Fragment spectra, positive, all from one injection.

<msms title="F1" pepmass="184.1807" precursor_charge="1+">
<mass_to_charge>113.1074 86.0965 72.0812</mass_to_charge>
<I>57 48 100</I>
<ion>"C6H13N2+ (loss of C4H9N)" "C5H12N+ (loss of C5H10N2)" "C4H10N+ (loss of C6H12N2)"</ion>
</msms>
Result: Ion formula C10H22N3+; adduct and structure open. (p = 0.99). Retention time: 1079 s. Energy setting: 50.

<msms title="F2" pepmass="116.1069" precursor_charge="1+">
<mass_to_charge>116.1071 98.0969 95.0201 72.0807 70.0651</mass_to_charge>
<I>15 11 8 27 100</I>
<ion>"C6H14NO+ (precursor)" "C6H12N+ (loss of H2O)" "" "C4H10N+ (loss of C2H4O)" "C4H8N+ (loss of C2H6O)"</ion>
</msms>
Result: Ion formula C6H14NO+; adduct and structure open. (p = 1.00). Retention time: 1080 s. Energy setting: 50.

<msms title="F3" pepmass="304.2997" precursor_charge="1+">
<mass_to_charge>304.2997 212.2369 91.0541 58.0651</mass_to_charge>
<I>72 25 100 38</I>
<ion>"C21H38N+ (precursor)" "C14H30N+ (loss of C7H8)" "C7H7+" "C3H8N+"</ion>
</msms>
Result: [M]+ of C21H38N: Benzododecinium, CCCCCCCCCCCC[N+](C)(C)Cc1ccccc1, or an isomer much like it. Class: Benzene and substituted derivatives. (p = 0.97). Retention time: 1080 s. Energy setting: 50.
Possible structures for C21H38N [M]+ (probability): Benzododecinium, CCCCCCCCCCCC[N+](C)(C)Cc1ccccc1, p=97%; not listed, p=3%

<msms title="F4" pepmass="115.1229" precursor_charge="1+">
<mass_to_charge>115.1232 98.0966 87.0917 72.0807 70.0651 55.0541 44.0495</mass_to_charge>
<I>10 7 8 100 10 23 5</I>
<ion>"C6H15N2+ (precursor)" "C6H12N+ (loss of NH3)" "C4H11N2+ (loss of C2H4)" "C4H10N+ (loss of C2H5N)" "C4H8N+ (loss of C2H7N)" "C4H7+ (loss of C2H8N2)" "C2H6N+ (loss of C4H9N)"</ion>
</msms>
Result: C6H15N2+; most likely C6H14N2 as [M+H]+. No structure assigned. (p = 0.74). Retention time: 1080 s. Energy setting: 50.
Possible structures for C6H14N2 [M+H]+ (probability): 2,4,5-trimethylimidazolidine, CC1NC(C)C(C)N1, p=5%; 2-methyl-1,3-diazepane, CC1NCCCCN1, p=4%; N'-ethenylbutane-1,4-diamine, C=CNCCCCN, p=4%; 2-(aziridin-1-yl)-2-methylpropan-1-amine, CC(C)(CN)N1CC1, p=3%; not listed, p=84%

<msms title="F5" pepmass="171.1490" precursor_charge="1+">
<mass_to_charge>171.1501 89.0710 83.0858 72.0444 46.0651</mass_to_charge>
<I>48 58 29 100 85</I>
<ion>"C9H19N2O+ (precursor)" "C3H9N2O+ (loss of C6H10)" "C6H11+ (piece *C1CCCCC1)" "C3H6NO+ (loss of C6H13N)" "C2H8N+ (loss of C7H11NO)"</ion>
</msms>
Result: C9H18N2O, seen as [M+H]+; assigned to 3-Cyclohexyl-1,1-dimethylurea, CN(C)C(=O)NC1CCCCC1. (p = 0.92). Retention time: 1081 s. Energy setting: 50.
Possible structures for C9H18N2O [M+H]+ (probability): 3-Cyclohexyl-1,1-dimethylurea, CN(C)C(=O)NC1CCCCC1, p=92%; not listed, p=8%

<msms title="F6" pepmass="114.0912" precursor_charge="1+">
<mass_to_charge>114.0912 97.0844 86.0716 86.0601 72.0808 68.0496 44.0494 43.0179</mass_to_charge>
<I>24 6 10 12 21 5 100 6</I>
<ion>"C6H12NO+ (precursor)" "" "" "C4H8NO+ (loss of C2H4)" "C4H10N+ (loss of C2H2O)" "C4H6N+ (loss of C2H6O)" "C2H6N+ (loss of C4H6O)" "C2H3O+ (loss of C4H9N)"</ion>
</msms>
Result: Ion formula C6H12NO+; adduct and structure open. (p = 0.97). Retention time: 1081 s. Energy setting: 50.

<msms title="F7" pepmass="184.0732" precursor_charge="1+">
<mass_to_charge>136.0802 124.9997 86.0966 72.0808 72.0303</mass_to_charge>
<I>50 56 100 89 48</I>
<ion>"" "C2H6O4P+ (loss of C3H9N)" "C5H12N+ (loss of H3PO4)" "C4H10N+ (loss of CH5O4P)" ""</ion>
</msms>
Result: Ion formula C5H15NO4P+; adduct and structure open. (p = 1.00). Retention time: 1082 s. Energy setting: 50.

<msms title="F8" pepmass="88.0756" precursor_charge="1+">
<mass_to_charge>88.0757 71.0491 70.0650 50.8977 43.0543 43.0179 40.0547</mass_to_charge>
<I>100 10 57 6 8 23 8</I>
<ion>"C4H10NO+ (precursor)" "C4H7O+ (loss of NH3)" "C4H8N+ (loss of H2O)" "" "C3H7+ (loss of CH3NO)" "C2H3O+ (loss of C2H7N)" ""</ion>
</msms>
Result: Ion formula C4H10NO+; adduct and structure open. (p = 1.00). Retention time: 1082 s. Energy setting: 50.

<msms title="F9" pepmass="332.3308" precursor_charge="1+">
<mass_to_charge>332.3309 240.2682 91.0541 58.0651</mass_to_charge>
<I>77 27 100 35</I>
<ion>"C23H42N+ (precursor)" "C16H34N+ (loss of C7H8)" "C7H7+" "C3H8N+"</ion>
</msms>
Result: [M]+ of C23H42N: Benzyl-dimethyl-tetradecylammonium, CCCCCCCCCCCCCC[N+](C)(C)Cc1ccccc1, or an isomer much like it. (p = 0.97). Retention time: 1083 s. Energy setting: 50.
Possible structures for C23H42N [M]+ (probability): Benzyl-dimethyl-tetradecylammonium, CCCCCCCCCCCCCC[N+](C)(C)Cc1ccccc1, p=97%; not listed, p=3%

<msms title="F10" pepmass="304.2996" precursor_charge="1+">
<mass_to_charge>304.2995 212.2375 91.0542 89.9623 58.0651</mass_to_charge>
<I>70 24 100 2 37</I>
<ion>"C21H38N+ (precursor)" "C14H30N+ (loss of C7H8)" "C7H7+" "" "C3H8N+"</ion>
</msms>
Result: [M]+ of C21H38N: Benzododecinium, CCCCCCCCCCCC[N+](C)(C)Cc1ccccc1, or an isomer much like it. (p = 0.97). Retention time: 1085 s. Energy setting: 50.
Possible structures for C21H38N [M]+ (probability): Benzododecinium, CCCCCCCCCCCC[N+](C)(C)Cc1ccccc1, p=97%; not listed, p=3%

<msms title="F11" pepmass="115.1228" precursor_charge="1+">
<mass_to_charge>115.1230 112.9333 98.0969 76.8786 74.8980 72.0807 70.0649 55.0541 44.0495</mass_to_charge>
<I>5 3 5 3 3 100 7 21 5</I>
<ion>"C6H15N2+ (precursor)" "" "C6H12N+ (loss of NH3)" "" "" "C4H10N+ (loss of C2H5N)" "C4H8N+ (loss of C2H7N)" "C4H7+ (loss of C2H8N2)" "C2H6N+ (loss of C4H9N)"</ion>
</msms>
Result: C6H15N2+; most likely C6H14N2 as [M+H]+. No structure assigned. (p = 0.74). Retention time: 1085 s. Energy setting: 50.
Possible structures for C6H14N2 [M+H]+ (probability): 2,4,5-trimethylimidazolidine, CC1NC(C)C(C)N1, p=5%; 2-methyl-1,3-diazepane, CC1NCCCCN1, p=4%; N'-ethenylbutane-1,4-diamine, C=CNCCCCN, p=4%; 2-(aziridin-1-yl)-2-methylpropan-1-amine, CC(C)(CN)N1CC1, p=3%; not listed, p=84%

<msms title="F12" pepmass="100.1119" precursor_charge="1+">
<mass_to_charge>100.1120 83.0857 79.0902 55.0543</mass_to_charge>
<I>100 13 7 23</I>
<ion>"C6H14N+ (precursor)" "C6H11+ (loss of NH3)" "" "C4H7+ (loss of C2H7N)"</ion>
</msms>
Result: Ion formula C6H14N+; adduct and structure open. (p = 1.00). Retention time: 1085 s. Energy setting: 50.

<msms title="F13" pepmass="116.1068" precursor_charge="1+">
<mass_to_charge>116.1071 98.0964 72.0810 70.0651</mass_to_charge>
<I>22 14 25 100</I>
<ion>"C6H14NO+ (precursor)" "C6H12N+ (loss of H2O)" "C4H10N+ (loss of C2H4O)" "C4H8N+ (loss of C2H6O)"</ion>
</msms>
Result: Ion formula C6H14NO+; adduct and structure open. (p = 1.00). Retention time: 1085 s. Energy setting: 50.

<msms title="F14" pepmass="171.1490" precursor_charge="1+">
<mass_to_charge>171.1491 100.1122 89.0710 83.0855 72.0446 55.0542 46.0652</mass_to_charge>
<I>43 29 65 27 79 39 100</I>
<ion>"C9H19N2O+ (precursor)" "C6H14N+ (piece *NC1CCCCC1)" "C3H9N2O+ (loss of C6H10)" "C6H11+ (piece *C1CCCCC1)" "C3H6NO+ (loss of C6H13N)" "C4H7+ (loss of C5H12N2O)" "C2H8N+ (loss of C7H11NO)"</ion>
</msms>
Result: C9H18N2O, seen as [M+H]+; assigned to 3-Cyclohexyl-1,1-dimethylurea, CN(C)C(=O)NC1CCCCC1. Class: Organic carbonic acids and derivatives. (p = 0.92). Retention time: 1086 s. Energy setting: 50.
Possible structures for C9H18N2O [M+H]+ (probability): 3-Cyclohexyl-1,1-dimethylurea, CN(C)C(=O)NC1CCCCC1, p=92%; not listed, p=8%

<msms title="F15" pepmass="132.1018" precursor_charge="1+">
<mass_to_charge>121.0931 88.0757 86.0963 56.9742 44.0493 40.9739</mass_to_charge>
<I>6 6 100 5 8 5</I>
<ion>"" "C4H10NO+ (loss of C2H4O)" "C5H12N+ (loss of CH2O2)" "" "C2H6N+ (loss of C4H8O2)" ""</ion>
</msms>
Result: C6H14NO2+; most likely C6H13NO2 as [M+H]+. No structure assigned. Class: Carboxylic acids and derivatives. (p = 0.97). Retention time: 1086 s. Energy setting: 50.
Possible structures for C6H13NO2 [M+H]+ (probability): Norleucine, CCCCC(N)C(=O)O, p=18%; Leucine, CC(C)CC(N)C(=O)O, p=3%; not listed, p=79%

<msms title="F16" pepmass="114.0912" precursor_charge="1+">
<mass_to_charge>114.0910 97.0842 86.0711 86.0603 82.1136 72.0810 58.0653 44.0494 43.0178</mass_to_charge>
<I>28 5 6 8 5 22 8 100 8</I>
<ion>"C6H12NO+ (precursor)" "" "" "C4H8NO+ (loss of C2H4)" "" "C4H10N+ (loss of C2H2O)" "C3H8N+ (loss of C3H4O)" "C2H6N+ (loss of C4H6O)" "C2H3O+ (loss of C4H9N)"</ion>
</msms>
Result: Ion formula C6H12NO+; adduct and structure open. (p = 0.97). Retention time: 1086 s. Energy setting: 50.

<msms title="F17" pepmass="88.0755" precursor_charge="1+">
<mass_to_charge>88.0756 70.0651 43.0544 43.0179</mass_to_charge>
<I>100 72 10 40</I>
<ion>"C4H10NO+ (precursor)" "C4H8N+ (loss of H2O)" "C3H7+ (loss of CH3NO)" "C2H3O+ (loss of C2H7N)"</ion>
</msms>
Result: C4H10NO+; most likely C4H9NO as [M+H]+. No structure assigned. (p = 0.93). Retention time: 1087 s. Energy setting: 50.

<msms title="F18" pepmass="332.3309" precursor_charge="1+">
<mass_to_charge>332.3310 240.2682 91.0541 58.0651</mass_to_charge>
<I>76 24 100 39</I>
<ion>"C23H42N+ (precursor)" "C16H34N+ (loss of C7H8)" "C7H7+" "C3H8N+"</ion>
</msms>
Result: Ion formula C23H42N+; adduct and structure open. (p = 1.00). Retention time: 1088 s. Energy setting: 50.

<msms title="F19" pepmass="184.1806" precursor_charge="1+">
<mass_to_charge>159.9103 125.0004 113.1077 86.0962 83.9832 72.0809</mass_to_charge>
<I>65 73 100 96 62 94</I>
<ion>"" "" "C6H13N2+ (loss of C4H9N)" "C5H12N+ (loss of C5H10N2)" "" "C4H10N+ (loss of C6H12N2)"</ion>
</msms>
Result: Ion formula C10H22N3+; adduct and structure open. (p = 0.99). Retention time: 1089 s. Energy setting: 50.

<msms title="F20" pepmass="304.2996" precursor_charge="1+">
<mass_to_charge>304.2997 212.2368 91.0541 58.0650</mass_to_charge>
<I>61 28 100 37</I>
<ion>"C21H38N+ (precursor)" "C14H30N+ (loss of C7H8)" "C7H7+" "C3H8N+"</ion>
</msms>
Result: [M]+ of C21H38N: Benzododecinium, CCCCCCCCCCCC[N+](C)(C)Cc1ccccc1, or an isomer much like it. Class: Benzene and substituted derivatives. (p = 0.97). Retention time: 1089 s. Energy setting: 50.
Possible structures for C21H38N [M]+ (probability): Benzododecinium, CCCCCCCCCCCC[N+](C)(C)Cc1ccccc1, p=97%; not listed, p=3%

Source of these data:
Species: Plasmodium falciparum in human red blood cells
Instrument: Thermo Orbitrap Exploris 240
Strain: PfD7-GFP
Material: red blood cells
Health: infected
Dose: 41 µM
Time: 12 h
Sample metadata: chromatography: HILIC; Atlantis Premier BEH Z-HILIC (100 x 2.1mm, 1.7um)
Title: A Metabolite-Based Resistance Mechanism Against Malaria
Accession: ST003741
